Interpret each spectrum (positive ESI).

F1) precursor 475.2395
102.0529,0.11;130.0493,0.05 <C5H8NO3+>;146.0612,0.19;148.0594,0.40 <C5H10NO4+>;183.1103,0.14;188.0693,1.00 <C11H10NO2+>;189.0736,0.10;194.0811,0.05 <C10H12NO3+>;201.1238,0.63 <C12H15N3+•>;202.1247,0.05;205.0947,0.26 <C11H13N2O2+>;211.1096,0.05 <C15H15O+>;215.1374,0.04;222.0721,0.06;229.1168,0.72 <C10H17N2O4+>;230.0974,0.03;230.1211,0.11;234.0770,0.04;236.0970,0.03;237.1193,0.03;247.1270,0.31 <C10H19N2O5+>;248.1319,0.08;251.1016,0.07 <C12H15N2O4+>;261.1420,0.06 <C11H21N2O5+>;267.1770,0.06;277.1240,0.04;328.1850,0.05 <C15H26N3O5+ (C5H9NO4 lost)>;472.1656,0.03
Annotation: Ion C20H35N4O9+, likely [M+H]+ of C20H34N4O9; structure open. Likely class: Polypeptides. (p = 0.92). RT 0.9 min.

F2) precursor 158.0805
84.0440,1.00 <C4H6NO+ (C3H6O2 lost)>;85.0468,0.05;115.0542,0.04;117.0549,0.03;117.0695,0.06;143.0706,0.12;144.0805,0.26;155.0576,0.06
Annotation: The ion is C7H12NO3+. (p = 0.99). RT 1.1 min.

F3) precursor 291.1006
73.0111,0.09 <C3H5S+>;84.0441,0.76 <C4H6NO+>;85.0462,0.06;86.9908,0.10;99.0272,0.09;104.9984,0.12;116.0564,0.05;118.0671,0.09 <C5H12NS+ (C6H7NO5 lost)>;129.1015,0.06 <C6H13N2O+ (C5H6O4S lost)>;130.0484,0.18 <C5H8NO3+ (C6H11NO2S lost)>;136.0749,0.06 <C8H10NO+ (C3H9NO4S lost)>;144.0794,0.11 <C10H10N+ (CH9NO5S lost)>;145.0302,1.00 <C6H9O2S+ (C5H10N2O3 lost)>;145.0744,0.13 <C9H9N2+ (C2H10O5S lost)>;147.0467,0.87 <C6H11O2S+ (C5H8N2O3 lost)>;148.0487,0.05;155.0612,0.11;157.0644,0.06 <C11H9O+ (H10N2O4S lost)>;162.0567,0.13 <C6H12NO2S+ (C5H7NO3 lost)>;171.0777,0.09;172.0848,0.44;173.0827,0.12;174.1003,0.11;182.0624,0.04 <C9H12NOS+ (C2H7NO4 lost)>;200.0794,0.36;244.0967,0.06;246.1202,0.06;272.0915,0.09
Annotation: Ion C11H19N2O5S+, likely [M+H]+ of C11H18N2O5S; structure open. Likely class: Carboxylic acids and derivatives. (p = 0.94). RT 1.2 min.
Structure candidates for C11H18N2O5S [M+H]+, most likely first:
CC=CSCC(NC(=O)CCC(N)C(=O)O)C(=O)O, p=50%
none of these, p=50%

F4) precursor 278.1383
69.0327,0.05 <C4H5O+>;112.0716,0.08;118.0794,0.05;121.0288,0.11;122.0941,0.07;130.0684,0.09;130.0865,0.09 <C6H12NO2+ (C9H8O2 lost)>;132.0429,0.11 <C8H6NO+ (C7H14O3 lost)>;140.1060,1.00 <C8H14NO+ (C7H6O3 lost)>;141.1121,0.09;144.0768,0.05;146.0596,0.07 <C9H8NO+ (C6H12O3 lost)>;170.0568,0.06;185.1087,0.07;186.0903,0.06 <C12H12NO+ (C3H8O3 lost)>;190.0856,0.07 <C11H12NO2+ (C4H8O2 lost)>;218.0803,0.06 <C12H12NO3+ (C3H8O lost)>;278.1377,0.52 <precursor>
Annotation: Ion C15H20NO4+, likely [M+H]+ of C15H19NO4; structure open. Likely class: Benzene and substituted derivatives. (p = 0.94). RT 1.3 min.

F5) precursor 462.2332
86.0965,0.08;109.0633,0.07 <C7H9O+>;119.0886,0.08;121.0656,0.07;123.0812,0.07;135.0759,0.12;149.0948,0.06 <C10H13O+>;159.0778,0.07;161.0956,0.14 <C11H13O+>;165.0906,0.07 <C10H13O2+>;171.0807,0.07;173.1273,0.11;175.0742,0.23 <C11H11O2+>;175.1106,0.08 <C12H15O+>;177.0542,0.14 <C10H9O3+>;187.1090,0.28;193.0869,0.19 <C14H11N+•>;199.1105,0.09 <C14H15O+>;201.1284,0.15;203.1060,0.27 <C13H15O2+>;204.1087,0.06;211.1112,0.13 <C15H15O+>;217.1207,0.31 <C14H17O2+>;219.1377,0.12 <C14H19O2+>;229.1211,0.12 <C15H17O2+>;247.1322,0.57 <C15H19O3+>;265.1435,1.00 <C15H21O4+ (C6H15NO6 lost)>;266.1480,0.14
Annotation: Ion C21H36NO10+, likely [M+NH4]+ of C21H32O10; structure open. (p = 0.95). RT 1.9 min.

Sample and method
Source given for the study: food metagenome
MS platform: maXis
Extract: ethanol
Method: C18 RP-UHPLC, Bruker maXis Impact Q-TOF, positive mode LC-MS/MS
Material: food and beverage
Data set: Global Foodomics dataset 3500
